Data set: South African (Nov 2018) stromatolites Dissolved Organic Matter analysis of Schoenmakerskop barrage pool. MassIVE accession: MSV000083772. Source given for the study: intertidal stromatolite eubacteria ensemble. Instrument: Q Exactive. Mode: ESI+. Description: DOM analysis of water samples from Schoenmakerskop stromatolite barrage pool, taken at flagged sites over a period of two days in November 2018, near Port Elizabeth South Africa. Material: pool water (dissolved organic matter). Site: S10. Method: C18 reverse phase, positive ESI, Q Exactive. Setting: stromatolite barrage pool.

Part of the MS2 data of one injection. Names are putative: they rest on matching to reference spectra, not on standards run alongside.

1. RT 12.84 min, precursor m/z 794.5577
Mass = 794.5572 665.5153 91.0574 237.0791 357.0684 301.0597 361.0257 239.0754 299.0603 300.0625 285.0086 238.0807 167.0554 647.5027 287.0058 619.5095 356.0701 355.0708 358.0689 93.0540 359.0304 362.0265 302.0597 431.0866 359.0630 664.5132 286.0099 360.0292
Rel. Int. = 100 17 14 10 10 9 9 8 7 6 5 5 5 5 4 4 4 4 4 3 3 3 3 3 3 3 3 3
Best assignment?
Not annotated.

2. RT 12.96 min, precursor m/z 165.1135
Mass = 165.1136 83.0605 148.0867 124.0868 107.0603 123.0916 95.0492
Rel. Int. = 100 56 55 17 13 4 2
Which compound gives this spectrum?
Ion formula C8H13N4+; adduct and structure open.
Peaks: 165.1136: C8H13N4+ (precursor); 148.0867: C8H10N3+ (NH3 lost); 124.0868: C6H10N3+ (C2H3N lost); 123.0916: C7H11N2+ (CH2N2 lost); 107.0603: C6H7N2+ (C2H6N2 lost); 83.0605: C4H7N2+ (C4H6N2 lost)

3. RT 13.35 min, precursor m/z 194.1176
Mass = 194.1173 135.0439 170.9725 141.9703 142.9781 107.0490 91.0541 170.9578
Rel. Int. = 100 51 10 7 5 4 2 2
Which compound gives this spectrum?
Ion formula C11H16NO2+; adduct and structure open.
Peaks: 194.1173: C11H16NO2+ (precursor); 135.0439: C8H7O2+ (C3H9N lost); 107.0490: C7H7O+ (C4H9NO lost); 91.0541: C7H7+ (C4H9NO2 lost)
Candidates for C11H16NO2 [M]+, with the chance of each: (4-carboxyphenyl)methyl-trimethylazanium, C[N+](C)(C)Cc1ccc(C(=O)O)cc1 (0.49); other (0.51)

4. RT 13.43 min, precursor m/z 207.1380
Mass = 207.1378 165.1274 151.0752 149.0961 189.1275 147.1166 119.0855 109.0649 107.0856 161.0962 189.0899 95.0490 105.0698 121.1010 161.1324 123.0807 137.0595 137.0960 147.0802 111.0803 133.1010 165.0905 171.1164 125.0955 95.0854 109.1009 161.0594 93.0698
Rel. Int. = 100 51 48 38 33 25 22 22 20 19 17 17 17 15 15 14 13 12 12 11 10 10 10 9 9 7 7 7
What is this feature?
Ion formula C13H19O2+; adduct and structure open.
Peaks: 207.1378: C13H19O2+ (precursor); 189.1275: C13H17O+ (H2O lost); 171.1164: C13H15+ (2 H2O lost); 165.1274: C11H17O+ (C2H2O lost); 165.0905: C10H13O2+ (C3H6 lost); 161.1324: C12H17+ (CH2O2 lost); 161.0962: C11H13O+ (C2H6O lost); 151.0752: C9H11O2+ (C4H8 lost); 149.0961: C10H13O+ (C3H6O lost); 147.1166: C11H15+ (C2H4O2 lost); 147.0802: C10H11O+ (C3H8O lost); 137.0960: C9H13O+ (C4H6O lost); 137.0595: C8H9O2+ (C5H10 lost); 133.1010: C10H13+ (C3H6O2 lost); 125.0955: C8H13O+ (C5H6O lost); 123.0807: C8H11O+ (C5H8O lost); 119.0855: C9H11+ (C4H8O2 lost); 111.0803: C7H11O+ (C6H8O lost); 109.1009: C8H13+ (C5H6O2 lost); 109.0649: C7H9O+ (C6H10O lost); 107.0856: C8H11+ (C5H8O2 lost); 105.0698: C8H9+ (C5H10O2 lost); 95.0854: C7H11+ (C6H8O2 lost); 95.0490: C6H7O+ (C7H12O lost); 93.0698: C7H9+ (C6H10O2 lost)

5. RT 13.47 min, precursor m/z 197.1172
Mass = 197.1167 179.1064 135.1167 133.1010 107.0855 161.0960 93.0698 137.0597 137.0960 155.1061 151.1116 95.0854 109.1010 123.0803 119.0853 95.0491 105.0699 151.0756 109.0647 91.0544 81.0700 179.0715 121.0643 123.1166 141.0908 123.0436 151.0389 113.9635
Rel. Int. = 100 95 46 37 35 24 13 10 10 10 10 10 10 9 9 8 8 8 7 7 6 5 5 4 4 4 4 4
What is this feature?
[M+H]+ of Loliolide (C11H16O3); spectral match. CC1(C)CC(O)CC2(C)OC(=O)C=C12. Class: Organoheterocyclic compounds > Benzofurans.
Peaks: 197.1167: C11H17O3+ (precursor); 179.1064: C11H15O2+ (H2O lost); 161.0960: C11H13O+ (2 H2O lost); 151.1116: C10H15O+ (CH2O2 lost); 151.0756: C9H11O2+ (C2H6O lost); 137.0960: C9H13O+ (C2H4O2 lost); 137.0597: C8H9O2+ (C3H8O lost); 135.1167: C10H15+ (CH2O3 lost); 133.1010: C10H13+ (CH2O2 + H2O lost); 123.1166: C9H15+ (C2H2O3 lost); 123.0803: C8H11O+ (C3H6O2 lost); 123.0436: C7H7O2+ (C4H10O lost); 121.0643: C8H9O+ (C3H8O2 lost); 119.0853: C9H11+ (C2H6O3 lost); 109.1010: C8H13+ (C3H4O3 lost); 109.0647: C7H9O+ (C4H8O2 lost); 107.0855: C8H11+ (C3H6O3 lost); 105.0699: C8H9+ (C3H8O3 lost); 95.0854: C7H11+ (C4H6O3 lost); 95.0491: C6H7O+ (C5H10O2 lost); 93.0698: C7H9+ (C4H8O3 lost); 91.0544: C7H7+ (C4H10O3 lost); 81.0700: C6H9+ (C5H8O3 lost)

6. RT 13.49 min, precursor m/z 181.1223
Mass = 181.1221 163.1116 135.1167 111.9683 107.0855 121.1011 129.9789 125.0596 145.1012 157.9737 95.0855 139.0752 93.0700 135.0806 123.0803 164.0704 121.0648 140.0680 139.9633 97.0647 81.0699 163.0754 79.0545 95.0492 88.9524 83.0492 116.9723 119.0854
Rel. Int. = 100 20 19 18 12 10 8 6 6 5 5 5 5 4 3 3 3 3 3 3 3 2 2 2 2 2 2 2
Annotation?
Ion formula C11H17O2+; adduct and structure open.
Peaks: 181.1221: C11H17O2+ (precursor); 163.1116: C11H15O+ (H2O lost); 145.1012: C11H13+ (2 H2O lost); 139.0752: C8H11O2+ (C3H6 lost); 135.1167: C10H15+ (CH2O2 lost); 135.0806: C9H11O+ (C2H6O lost); 125.0596: C7H9O2+ (C4H8 lost); 123.0803: C8H11O+ (C3H6O lost); 121.0648: C8H9O+ (C3H8O lost); 119.0854: C9H11+ (C2H6O2 lost); 107.0855: C8H11+ (C3H6O2 lost); 97.0647: C6H9O+ (C5H8O lost); 95.0855: C7H11+ (C4H6O2 lost); 95.0492: C6H7O+ (C5H10O lost); 93.0700: C7H9+ (C4H8O2 lost); 83.0492: C5H7O+ (C6H10O lost); 81.0699: C6H9+ (C5H8O2 lost); 79.0545: C6H7+ (C5H10O2 lost)
Candidates for C11H16O2 [M+H]+, with the chance of each: Dihydroactinidiolide, CC1(C)CCCC2(C)OC(=O)C=C12 (0.35); other (0.65)

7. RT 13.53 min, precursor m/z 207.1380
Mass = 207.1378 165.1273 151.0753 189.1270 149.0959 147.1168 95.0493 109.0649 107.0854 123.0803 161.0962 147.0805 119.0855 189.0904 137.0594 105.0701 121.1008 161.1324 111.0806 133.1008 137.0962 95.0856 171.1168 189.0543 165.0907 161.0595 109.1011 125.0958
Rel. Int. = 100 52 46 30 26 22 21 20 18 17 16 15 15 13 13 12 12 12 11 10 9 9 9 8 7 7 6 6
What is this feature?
Ion formula C13H19O2+; adduct and structure open.
Peaks: 207.1378: C13H19O2+ (precursor); 189.1270: C13H17O+ (H2O lost); 171.1168: C13H15+ (2 H2O lost); 165.1273: C11H17O+ (C2H2O lost); 165.0907: C10H13O2+ (C3H6 lost); 161.1324: C12H17+ (CH2O2 lost); 161.0962: C11H13O+ (C2H6O lost); 151.0753: C9H11O2+ (C4H8 lost); 149.0959: C10H13O+ (C3H6O lost); 147.1168: C11H15+ (C2H4O2 lost); 147.0805: C10H11O+ (C3H8O lost); 137.0962: C9H13O+ (C4H6O lost); 137.0594: C8H9O2+ (C5H10 lost); 133.1008: C10H13+ (C3H6O2 lost); 125.0958: C8H13O+ (C5H6O lost); 123.0803: C8H11O+ (C5H8O lost); 119.0855: C9H11+ (C4H8O2 lost); 111.0806: C7H11O+ (C6H8O lost); 109.1011: C8H13+ (C5H6O2 lost); 109.0649: C7H9O+ (C6H10O lost); 107.0854: C8H11+ (C5H8O2 lost); 105.0701: C8H9+ (C5H10O2 lost); 95.0856: C7H11+ (C6H8O2 lost); 95.0493: C6H7O+ (C7H12O lost)

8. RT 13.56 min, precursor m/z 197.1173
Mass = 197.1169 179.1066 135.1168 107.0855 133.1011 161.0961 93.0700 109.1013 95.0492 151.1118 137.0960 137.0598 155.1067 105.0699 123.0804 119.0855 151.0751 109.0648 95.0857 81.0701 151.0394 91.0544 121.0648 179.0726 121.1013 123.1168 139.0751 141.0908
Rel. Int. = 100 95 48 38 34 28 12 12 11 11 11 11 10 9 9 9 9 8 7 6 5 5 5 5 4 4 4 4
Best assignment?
Putatively Loliolide (C11H16O3, [M+H]+): CC1(C)CC(O)CC2(C)OC(=O)C=C12 Isomers are not excluded. Belongs to Organoheterocyclic compounds > Benzofurans.
Peaks: 197.1169: C11H17O3+ (precursor); 179.1066: C11H15O2+ (H2O lost); 161.0961: C11H13O+ (2 H2O lost); 151.1118: C10H15O+ (CH2O2 lost); 151.0751: C9H11O2+ (C2H6O lost); 137.0960: C9H13O+ (C2H4O2 lost); 137.0598: C8H9O2+ (C3H8O lost); 135.1168: C10H15+ (CH2O3 lost); 133.1011: C10H13+ (CH2O2 + H2O lost); 123.1168: C9H15+ (C2H2O3 lost); 123.0804: C8H11O+ (C3H6O2 lost); 121.0648: C8H9O+ (C3H8O2 lost); 119.0855: C9H11+ (C2H6O3 lost); 109.1013: C8H13+ (C3H4O3 lost); 109.0648: C7H9O+ (C4H8O2 lost); 107.0855: C8H11+ (C3H6O3 lost); 105.0699: C8H9+ (C3H8O3 lost); 95.0857: C7H11+ (C4H6O3 lost); 95.0492: C6H7O+ (C5H10O2 lost); 93.0700: C7H9+ (C4H8O3 lost); 91.0544: C7H7+ (C4H10O3 lost); 81.0701: C6H9+ (C5H8O3 lost)

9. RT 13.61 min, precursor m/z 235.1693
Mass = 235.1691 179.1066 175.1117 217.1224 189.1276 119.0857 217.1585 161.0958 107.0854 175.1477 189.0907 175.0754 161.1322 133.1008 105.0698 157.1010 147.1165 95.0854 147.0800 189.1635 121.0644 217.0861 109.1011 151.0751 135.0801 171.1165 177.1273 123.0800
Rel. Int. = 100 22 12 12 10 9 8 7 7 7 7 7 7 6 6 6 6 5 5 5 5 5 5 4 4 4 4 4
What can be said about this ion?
Ion formula C15H23O2+; adduct and structure open.
Peaks: 235.1691: C15H23O2+ (precursor); 217.1585: C15H21O+ (H2O lost); 189.1635: C14H21+ (CH2O2 lost); 189.1276: C13H17O+ (C2H6O lost); 179.1066: C11H15O2+ (C4H8 lost); 177.1273: C12H17O+ (C3H6O lost); 175.1477: C13H19+ (C2H4O2 lost); 175.1117: C12H15O+ (C3H8O lost); 171.1165: C13H15+ (C2H8O2 lost); 161.1322: C12H17+ (C3H6O2 lost); 161.0958: C11H13O+ (C4H10O lost); 157.1010: C12H13+ (C3H10O2 lost); 151.0751: C9H11O2+ (C6H12 lost); 147.1165: C11H15+ (C4H8O2 lost); 147.0800: C10H11O+ (C5H12O lost); 135.0801: C9H11O+ (C6H12O lost); 133.1008: C10H13+ (C5H10O2 lost); 123.0800: C8H11O+ (C7H12O lost); 121.0644: C8H9O+ (C7H14O lost); 119.0857: C9H11+ (C6H12O2 lost); 109.1011: C8H13+ (C7H10O2 lost); 107.0854: C8H11+ (C7H12O2 lost); 105.0698: C8H9+ (C7H14O2 lost); 95.0854: C7H11+ (C8H12O2 lost)

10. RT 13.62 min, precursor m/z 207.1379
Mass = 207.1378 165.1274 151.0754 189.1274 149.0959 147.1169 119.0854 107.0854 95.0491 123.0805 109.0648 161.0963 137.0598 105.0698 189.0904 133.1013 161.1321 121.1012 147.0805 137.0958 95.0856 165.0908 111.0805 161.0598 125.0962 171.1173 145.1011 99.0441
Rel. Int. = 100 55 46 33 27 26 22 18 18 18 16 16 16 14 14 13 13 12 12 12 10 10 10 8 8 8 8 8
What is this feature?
Ion formula C13H19O2+; adduct and structure open.
Peaks: 207.1378: C13H19O2+ (precursor); 189.1274: C13H17O+ (H2O lost); 171.1173: C13H15+ (2 H2O lost); 165.1274: C11H17O+ (C2H2O lost); 165.0908: C10H13O2+ (C3H6 lost); 161.1321: C12H17+ (CH2O2 lost); 161.0963: C11H13O+ (C2H6O lost); 151.0754: C9H11O2+ (C4H8 lost); 149.0959: C10H13O+ (C3H6O lost); 147.1169: C11H15+ (C2H4O2 lost); 147.0805: C10H11O+ (C3H8O lost); 145.1011: C11H13+ (C2H6O2 lost); 137.0958: C9H13O+ (C4H6O lost); 137.0598: C8H9O2+ (C5H10 lost); 133.1013: C10H13+ (C3H6O2 lost); 125.0962: C8H13O+ (C5H6O lost); 123.0805: C8H11O+ (C5H8O lost); 119.0854: C9H11+ (C4H8O2 lost); 111.0805: C7H11O+ (C6H8O lost); 109.0648: C7H9O+ (C6H10O lost); 107.0854: C8H11+ (C5H8O2 lost); 105.0698: C8H9+ (C5H10O2 lost); 99.0441: C5H7O2+ (C8H12 lost); 95.0856: C7H11+ (C6H8O2 lost); 95.0491: C6H7O+ (C7H12O lost)

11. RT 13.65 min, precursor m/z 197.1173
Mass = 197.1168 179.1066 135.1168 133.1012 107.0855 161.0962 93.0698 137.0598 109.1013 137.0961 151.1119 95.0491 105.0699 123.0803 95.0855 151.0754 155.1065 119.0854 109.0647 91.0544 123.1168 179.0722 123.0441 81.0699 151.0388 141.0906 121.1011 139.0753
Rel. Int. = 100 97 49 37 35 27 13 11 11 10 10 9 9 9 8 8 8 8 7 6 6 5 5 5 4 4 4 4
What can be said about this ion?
Level 2: Loliolide | C11H16O3 | [M+H]+ | CC1(C)CC(O)CC2(C)OC(=O)C=C12 Stereochemistry is not determined. Compound class: Benzofurans.
Peaks: 197.1168: C11H17O3+ (precursor); 179.1066: C11H15O2+ (H2O lost); 161.0962: C11H13O+ (2 H2O lost); 151.1119: C10H15O+ (CH2O2 lost); 151.0754: C9H11O2+ (C2H6O lost); 137.0961: C9H13O+ (C2H4O2 lost); 137.0598: C8H9O2+ (C3H8O lost); 135.1168: C10H15+ (CH2O3 lost); 133.1012: C10H13+ (CH2O2 + H2O lost); 123.1168: C9H15+ (C2H2O3 lost); 123.0803: C8H11O+ (C3H6O2 lost); 123.0441: C7H7O2+ (C4H10O lost); 119.0854: C9H11+ (C2H6O3 lost); 109.1013: C8H13+ (C3H4O3 lost); 109.0647: C7H9O+ (C4H8O2 lost); 107.0855: C8H11+ (C3H6O3 lost); 105.0699: C8H9+ (C3H8O3 lost); 95.0855: C7H11+ (C4H6O3 lost); 95.0491: C6H7O+ (C5H10O2 lost); 93.0698: C7H9+ (C4H8O3 lost); 91.0544: C7H7+ (C4H10O3 lost); 81.0699: C6H9+ (C5H8O3 lost)

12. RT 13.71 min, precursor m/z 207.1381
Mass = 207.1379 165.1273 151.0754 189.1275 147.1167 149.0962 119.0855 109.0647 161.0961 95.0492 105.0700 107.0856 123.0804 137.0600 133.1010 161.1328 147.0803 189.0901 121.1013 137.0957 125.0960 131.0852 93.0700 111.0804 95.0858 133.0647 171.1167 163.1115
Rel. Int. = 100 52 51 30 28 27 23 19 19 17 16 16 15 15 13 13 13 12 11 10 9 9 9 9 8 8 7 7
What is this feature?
Ion formula C13H19O2+; adduct and structure open.
Peaks: 207.1379: C13H19O2+ (precursor); 189.1275: C13H17O+ (H2O lost); 171.1167: C13H15+ (2 H2O lost); 165.1273: C11H17O+ (C2H2O lost); 163.1115: C11H15O+ (C2H4O lost); 161.1328: C12H17+ (CH2O2 lost); 161.0961: C11H13O+ (C2H6O lost); 151.0754: C9H11O2+ (C4H8 lost); 149.0962: C10H13O+ (C3H6O lost); 147.1167: C11H15+ (C2H4O2 lost); 147.0803: C10H11O+ (C3H8O lost); 137.0957: C9H13O+ (C4H6O lost); 137.0600: C8H9O2+ (C5H10 lost); 133.1010: C10H13+ (C3H6O2 lost); 133.0647: C9H9O+ (C4H10O lost); 131.0852: C10H11+ (C3H8O2 lost); 125.0960: C8H13O+ (C5H6O lost); 123.0804: C8H11O+ (C5H8O lost); 119.0855: C9H11+ (C4H8O2 lost); 111.0804: C7H11O+ (C6H8O lost); 109.0647: C7H9O+ (C6H10O lost); 107.0856: C8H11+ (C5H8O2 lost); 105.0700: C8H9+ (C5H10O2 lost); 95.0858: C7H11+ (C6H8O2 lost); 95.0492: C6H7O+ (C7H12O lost); 93.0700: C7H9+ (C6H10O2 lost)

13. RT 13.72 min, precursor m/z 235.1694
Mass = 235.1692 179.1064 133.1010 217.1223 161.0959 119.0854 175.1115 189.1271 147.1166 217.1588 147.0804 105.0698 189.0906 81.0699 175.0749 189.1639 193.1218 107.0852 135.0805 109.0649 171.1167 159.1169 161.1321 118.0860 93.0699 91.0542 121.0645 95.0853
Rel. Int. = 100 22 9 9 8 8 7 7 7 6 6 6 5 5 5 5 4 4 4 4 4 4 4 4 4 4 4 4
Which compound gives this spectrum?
Ion formula C15H23O2+; adduct and structure open.
Peaks: 235.1692: C15H23O2+ (precursor); 217.1588: C15H21O+ (H2O lost); 193.1218: C12H17O2+ (C3H6 lost); 189.1639: C14H21+ (CH2O2 lost); 189.1271: C13H17O+ (C2H6O lost); 179.1064: C11H15O2+ (C4H8 lost); 175.1115: C12H15O+ (C3H8O lost); 171.1167: C13H15+ (C2H8O2 lost); 161.1321: C12H17+ (C3H6O2 lost); 161.0959: C11H13O+ (C4H10O lost); 159.1169: C12H15+ (C3H8O2 lost); 147.1166: C11H15+ (C4H8O2 lost); 147.0804: C10H11O+ (C5H12O lost); 135.0805: C9H11O+ (C6H12O lost); 133.1010: C10H13+ (C5H10O2 lost); 121.0645: C8H9O+ (C7H14O lost); 119.0854: C9H11+ (C6H12O2 lost); 109.0649: C7H9O+ (C8H14O lost); 107.0852: C8H11+ (C7H12O2 lost); 105.0698: C8H9+ (C7H14O2 lost); 95.0853: C7H11+ (C8H12O2 lost); 93.0699: C7H9+ (C8H14O2 lost); 91.0542: C7H7+ (C8H16O2 lost); 81.0699: C6H9+ (C9H14O2 lost)

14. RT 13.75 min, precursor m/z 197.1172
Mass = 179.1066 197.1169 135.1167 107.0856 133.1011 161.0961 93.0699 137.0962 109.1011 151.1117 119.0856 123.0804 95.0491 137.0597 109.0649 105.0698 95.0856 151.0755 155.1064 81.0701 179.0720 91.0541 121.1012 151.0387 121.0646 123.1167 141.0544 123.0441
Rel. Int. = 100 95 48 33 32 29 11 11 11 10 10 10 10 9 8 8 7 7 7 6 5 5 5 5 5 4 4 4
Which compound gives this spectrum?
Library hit: Loliolide; C11H16O3; [M+H]+; CC12CC(O)CC(C)(C)C1=CC(=O)O2. (Organoheterocyclic compounds / Benzofurans).
Peaks: 197.1169: C11H17O3+ (precursor); 179.1066: C11H15O2+ (H2O lost); 161.0961: C11H13O+ (2 H2O lost); 151.1117: C10H15O+ (CH2O2 lost); 151.0755: C9H11O2+ (C2H6O lost); 137.0962: C9H13O+ (C2H4O2 lost); 137.0597: C8H9O2+ (C3H8O lost); 135.1167: C10H15+ (CH2O3 lost); 133.1011: C10H13+ (CH2O2 + H2O lost); 123.1167: C9H15+ (C2H2O3 lost); 123.0804: C8H11O+ (C3H6O2 lost); 123.0441: C7H7O2+ (C4H10O lost); 121.0646: C8H9O+ (C3H8O2 lost); 119.0856: C9H11+ (C2H6O3 lost); 109.1011: C8H13+ (C3H4O3 lost); 109.0649: C7H9O+ (C4H8O2 lost); 107.0856: C8H11+ (C3H6O3 lost); 105.0698: C8H9+ (C3H8O3 lost); 95.0856: C7H11+ (C4H6O3 lost); 95.0491: C6H7O+ (C5H10O2 lost); 93.0699: C7H9+ (C4H8O3 lost); 91.0541: C7H7+ (C4H10O3 lost); 81.0701: C6H9+ (C5H8O3 lost)

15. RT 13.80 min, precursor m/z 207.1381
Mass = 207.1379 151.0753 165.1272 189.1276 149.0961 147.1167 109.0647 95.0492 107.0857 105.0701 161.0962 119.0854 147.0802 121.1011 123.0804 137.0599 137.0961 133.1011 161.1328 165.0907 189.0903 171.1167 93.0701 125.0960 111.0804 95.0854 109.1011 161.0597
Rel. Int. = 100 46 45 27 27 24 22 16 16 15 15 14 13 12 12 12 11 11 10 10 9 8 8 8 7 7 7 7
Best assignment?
Ion formula C13H19O2+; adduct and structure open.
Peaks: 207.1379: C13H19O2+ (precursor); 189.1276: C13H17O+ (H2O lost); 171.1167: C13H15+ (2 H2O lost); 165.1272: C11H17O+ (C2H2O lost); 165.0907: C10H13O2+ (C3H6 lost); 161.1328: C12H17+ (CH2O2 lost); 161.0962: C11H13O+ (C2H6O lost); 151.0753: C9H11O2+ (C4H8 lost); 149.0961: C10H13O+ (C3H6O lost); 147.1167: C11H15+ (C2H4O2 lost); 147.0802: C10H11O+ (C3H8O lost); 137.0961: C9H13O+ (C4H6O lost); 137.0599: C8H9O2+ (C5H10 lost); 133.1011: C10H13+ (C3H6O2 lost); 125.0960: C8H13O+ (C5H6O lost); 123.0804: C8H11O+ (C5H8O lost); 119.0854: C9H11+ (C4H8O2 lost); 111.0804: C7H11O+ (C6H8O lost); 109.1011: C8H13+ (C5H6O2 lost); 109.0647: C7H9O+ (C6H10O lost); 107.0857: C8H11+ (C5H8O2 lost); 105.0701: C8H9+ (C5H10O2 lost); 95.0854: C7H11+ (C6H8O2 lost); 95.0492: C6H7O+ (C7H12O lost); 93.0701: C7H9+ (C6H10O2 lost)

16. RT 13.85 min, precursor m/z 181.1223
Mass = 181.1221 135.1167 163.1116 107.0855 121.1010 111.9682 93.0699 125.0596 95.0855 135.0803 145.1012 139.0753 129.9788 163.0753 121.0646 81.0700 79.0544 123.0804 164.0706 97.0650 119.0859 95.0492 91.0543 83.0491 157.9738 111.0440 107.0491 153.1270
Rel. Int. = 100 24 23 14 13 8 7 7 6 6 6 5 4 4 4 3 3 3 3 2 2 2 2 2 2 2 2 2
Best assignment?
Tentative: Dihydroactinidiolide (C11H16O2, [M+H]+), C1CCC2(C)OC(=O)C=C2C1(C)C, or a close isomer. Class: Benzofurans.
Peaks: 181.1221: C11H17O2+ (precursor); 163.1116: C11H15O+ (H2O lost); 153.1270: C10H17O+ (CO lost); 145.1012: C11H13+ (2 H2O lost); 139.0753: C8H11O2+ (C3H6 lost); 135.1167: C10H15+ (CH2O2 lost); 125.0596: C7H9O2+ (C4H8 lost); 123.0804: C8H11O+ (C3H6O lost); 121.0646: C8H9O+ (C3H8O lost); 119.0859: C9H11+ (C2H6O2 lost); 111.0440: C6H7O2+ (C5H10 lost); 107.0855: C8H11+ (C3H6O2 lost); 107.0491: C7H7O+ (C4H10O lost); 97.0650: C6H9O+ (C5H8O lost); 95.0855: C7H11+ (C4H6O2 lost); 93.0699: C7H9+ (C4H8O2 lost); 91.0543: C7H7+ (C4H10O2 lost); 81.0700: C6H9+ (C5H8O2 lost); 79.0544: C6H7+ (C5H10O2 lost)

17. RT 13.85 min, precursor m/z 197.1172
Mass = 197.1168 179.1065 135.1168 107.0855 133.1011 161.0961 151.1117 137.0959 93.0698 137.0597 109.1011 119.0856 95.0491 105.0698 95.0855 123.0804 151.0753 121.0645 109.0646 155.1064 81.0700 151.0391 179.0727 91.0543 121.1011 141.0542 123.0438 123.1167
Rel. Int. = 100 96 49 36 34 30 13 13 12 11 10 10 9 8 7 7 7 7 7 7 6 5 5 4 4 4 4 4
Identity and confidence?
[M+H]+ of Loliolide (C11H16O3); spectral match. CC1(C)CC(O)CC2(C)OC(=O)C=C12 A positional isomer or stereoisomer could give the same spectrum. Compound class: Benzofurans.
Peaks: 197.1168: C11H17O3+ (precursor); 179.1065: C11H15O2+ (H2O lost); 161.0961: C11H13O+ (2 H2O lost); 151.1117: C10H15O+ (CH2O2 lost); 151.0753: C9H11O2+ (C2H6O lost); 137.0959: C9H13O+ (C2H4O2 lost); 137.0597: C8H9O2+ (C3H8O lost); 135.1168: C10H15+ (CH2O3 lost); 133.1011: C10H13+ (CH2O2 + H2O lost); 123.1167: C9H15+ (C2H2O3 lost); 123.0804: C8H11O+ (C3H6O2 lost); 123.0438: C7H7O2+ (C4H10O lost); 121.0645: C8H9O+ (C3H8O2 lost); 119.0856: C9H11+ (C2H6O3 lost); 109.1011: C8H13+ (C3H4O3 lost); 109.0646: C7H9O+ (C4H8O2 lost); 107.0855: C8H11+ (C3H6O3 lost); 105.0698: C8H9+ (C3H8O3 lost); 95.0855: C7H11+ (C4H6O3 lost); 95.0491: C6H7O+ (C5H10O2 lost); 93.0698: C7H9+ (C4H8O3 lost); 91.0543: C7H7+ (C4H10O3 lost); 81.0700: C6H9+ (C5H8O3 lost)

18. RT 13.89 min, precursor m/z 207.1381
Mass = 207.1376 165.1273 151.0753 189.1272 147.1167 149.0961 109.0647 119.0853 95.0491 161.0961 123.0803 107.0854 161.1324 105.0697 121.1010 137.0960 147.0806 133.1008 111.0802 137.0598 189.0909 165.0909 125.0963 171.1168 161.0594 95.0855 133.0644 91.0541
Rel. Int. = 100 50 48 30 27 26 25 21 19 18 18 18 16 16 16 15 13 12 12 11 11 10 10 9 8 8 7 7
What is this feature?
Ion formula C13H19O2+; adduct and structure open.
Peaks: 207.1376: C13H19O2+ (precursor); 189.1272: C13H17O+ (H2O lost); 171.1168: C13H15+ (2 H2O lost); 165.1273: C11H17O+ (C2H2O lost); 165.0909: C10H13O2+ (C3H6 lost); 161.1324: C12H17+ (CH2O2 lost); 161.0961: C11H13O+ (C2H6O lost); 151.0753: C9H11O2+ (C4H8 lost); 149.0961: C10H13O+ (C3H6O lost); 147.1167: C11H15+ (C2H4O2 lost); 147.0806: C10H11O+ (C3H8O lost); 137.0960: C9H13O+ (C4H6O lost); 137.0598: C8H9O2+ (C5H10 lost); 133.1008: C10H13+ (C3H6O2 lost); 133.0644: C9H9O+ (C4H10O lost); 125.0963: C8H13O+ (C5H6O lost); 123.0803: C8H11O+ (C5H8O lost); 119.0853: C9H11+ (C4H8O2 lost); 111.0802: C7H11O+ (C6H8O lost); 109.0647: C7H9O+ (C6H10O lost); 107.0854: C8H11+ (C5H8O2 lost); 105.0697: C8H9+ (C5H10O2 lost); 95.0855: C7H11+ (C6H8O2 lost); 95.0491: C6H7O+ (C7H12O lost); 91.0541: C7H7+ (C6H12O2 lost)

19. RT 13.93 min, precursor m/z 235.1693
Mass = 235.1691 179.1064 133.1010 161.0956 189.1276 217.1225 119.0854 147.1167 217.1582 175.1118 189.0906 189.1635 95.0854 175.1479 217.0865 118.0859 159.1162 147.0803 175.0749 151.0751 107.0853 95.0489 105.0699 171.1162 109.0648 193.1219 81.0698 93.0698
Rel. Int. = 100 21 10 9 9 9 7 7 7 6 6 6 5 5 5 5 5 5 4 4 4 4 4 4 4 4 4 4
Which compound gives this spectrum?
Ion formula C15H23O2+; adduct and structure open.
Peaks: 235.1691: C15H23O2+ (precursor); 217.1582: C15H21O+ (H2O lost); 193.1219: C12H17O2+ (C3H6 lost); 189.1635: C14H21+ (CH2O2 lost); 189.1276: C13H17O+ (C2H6O lost); 179.1064: C11H15O2+ (C4H8 lost); 175.1479: C13H19+ (C2H4O2 lost); 175.1118: C12H15O+ (C3H8O lost); 171.1162: C13H15+ (C2H8O2 lost); 161.0956: C11H13O+ (C4H10O lost); 159.1162: C12H15+ (C3H8O2 lost); 151.0751: C9H11O2+ (C6H12 lost); 147.1167: C11H15+ (C4H8O2 lost); 147.0803: C10H11O+ (C5H12O lost); 133.1010: C10H13+ (C5H10O2 lost); 119.0854: C9H11+ (C6H12O2 lost); 109.0648: C7H9O+ (C8H14O lost); 107.0853: C8H11+ (C7H12O2 lost); 105.0699: C8H9+ (C7H14O2 lost); 95.0854: C7H11+ (C8H12O2 lost); 95.0489: C6H7O+ (C9H16O lost); 93.0698: C7H9+ (C8H14O2 lost); 81.0698: C6H9+ (C9H14O2 lost)

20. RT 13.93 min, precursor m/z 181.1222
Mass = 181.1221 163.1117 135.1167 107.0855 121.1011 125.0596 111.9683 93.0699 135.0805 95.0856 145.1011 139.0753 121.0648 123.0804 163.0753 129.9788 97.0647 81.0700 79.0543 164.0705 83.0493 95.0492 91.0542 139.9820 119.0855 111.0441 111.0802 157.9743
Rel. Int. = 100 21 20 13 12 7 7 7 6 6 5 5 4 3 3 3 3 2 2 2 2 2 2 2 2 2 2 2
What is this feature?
C11H16O2, [M+H]+: Dihydroactinidiolide or an isomer (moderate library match). CC1(C)CCCC2(C)OC(=O)C=C12. (Organoheterocyclic compounds > Benzofurans).
Peaks: 181.1221: C11H17O2+ (precursor); 163.1117: C11H15O+ (H2O lost); 145.1011: C11H13+ (2 H2O lost); 139.0753: C8H11O2+ (C3H6 lost); 135.1167: C10H15+ (CH2O2 lost); 125.0596: C7H9O2+ (C4H8 lost); 123.0804: C8H11O+ (C3H6O lost); 121.0648: C8H9O+ (C3H8O lost); 119.0855: C9H11+ (C2H6O2 lost); 111.0441: C6H7O2+ (C5H10 lost); 107.0855: C8H11+ (C3H6O2 lost); 97.0647: C6H9O+ (C5H8O lost); 95.0856: C7H11+ (C4H6O2 lost); 93.0699: C7H9+ (C4H8O2 lost); 91.0542: C7H7+ (C4H10O2 lost); 81.0700: C6H9+ (C5H8O2 lost); 79.0543: C6H7+ (C5H10O2 lost)

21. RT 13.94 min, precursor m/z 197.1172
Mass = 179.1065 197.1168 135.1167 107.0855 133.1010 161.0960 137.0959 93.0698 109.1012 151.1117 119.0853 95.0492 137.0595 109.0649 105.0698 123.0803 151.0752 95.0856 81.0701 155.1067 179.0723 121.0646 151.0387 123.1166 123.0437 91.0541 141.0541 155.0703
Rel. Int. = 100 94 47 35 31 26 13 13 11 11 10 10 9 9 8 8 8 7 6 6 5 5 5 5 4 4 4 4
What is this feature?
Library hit: Loliolide; C11H16O3; [M+H]+; CC1(C)CC(O)CC2(C)OC(=O)C=C12. Regioisomers cannot be ruled out by MS2. Compound class: Organoheterocyclic compounds / Benzofurans.
Peaks: 197.1168: C11H17O3+ (precursor); 179.1065: C11H15O2+ (H2O lost); 161.0960: C11H13O+ (2 H2O lost); 151.1117: C10H15O+ (CH2O2 lost); 151.0752: C9H11O2+ (C2H6O lost); 137.0959: C9H13O+ (C2H4O2 lost); 137.0595: C8H9O2+ (C3H8O lost); 135.1167: C10H15+ (CH2O3 lost); 133.1010: C10H13+ (CH2O2 + H2O lost); 123.1166: C9H15+ (C2H2O3 lost); 123.0803: C8H11O+ (C3H6O2 lost); 123.0437: C7H7O2+ (C4H10O lost); 121.0646: C8H9O+ (C3H8O2 lost); 119.0853: C9H11+ (C2H6O3 lost); 109.1012: C8H13+ (C3H4O3 lost); 109.0649: C7H9O+ (C4H8O2 lost); 107.0855: C8H11+ (C3H6O3 lost); 105.0698: C8H9+ (C3H8O3 lost); 95.0856: C7H11+ (C4H6O3 lost); 95.0492: C6H7O+ (C5H10O2 lost); 93.0698: C7H9+ (C4H8O3 lost); 91.0541: C7H7+ (C4H10O3 lost); 81.0701: C6H9+ (C5H8O3 lost)

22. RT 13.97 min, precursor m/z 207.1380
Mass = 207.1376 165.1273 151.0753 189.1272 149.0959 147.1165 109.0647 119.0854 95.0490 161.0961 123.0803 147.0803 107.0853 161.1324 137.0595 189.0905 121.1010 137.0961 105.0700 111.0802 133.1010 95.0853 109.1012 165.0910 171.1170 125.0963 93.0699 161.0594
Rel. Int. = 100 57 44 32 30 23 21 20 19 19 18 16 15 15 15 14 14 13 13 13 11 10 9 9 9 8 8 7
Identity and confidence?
Ion formula C13H19O2+; adduct and structure open.
Peaks: 207.1376: C13H19O2+ (precursor); 189.1272: C13H17O+ (H2O lost); 171.1170: C13H15+ (2 H2O lost); 165.1273: C11H17O+ (C2H2O lost); 165.0910: C10H13O2+ (C3H6 lost); 161.1324: C12H17+ (CH2O2 lost); 161.0961: C11H13O+ (C2H6O lost); 151.0753: C9H11O2+ (C4H8 lost); 149.0959: C10H13O+ (C3H6O lost); 147.1165: C11H15+ (C2H4O2 lost); 147.0803: C10H11O+ (C3H8O lost); 137.0961: C9H13O+ (C4H6O lost); 137.0595: C8H9O2+ (C5H10 lost); 133.1010: C10H13+ (C3H6O2 lost); 125.0963: C8H13O+ (C5H6O lost); 123.0803: C8H11O+ (C5H8O lost); 119.0854: C9H11+ (C4H8O2 lost); 111.0802: C7H11O+ (C6H8O lost); 109.1012: C8H13+ (C5H6O2 lost); 109.0647: C7H9O+ (C6H10O lost); 107.0853: C8H11+ (C5H8O2 lost); 105.0700: C8H9+ (C5H10O2 lost); 95.0853: C7H11+ (C6H8O2 lost); 95.0490: C6H7O+ (C7H12O lost); 93.0699: C7H9+ (C6H10O2 lost)
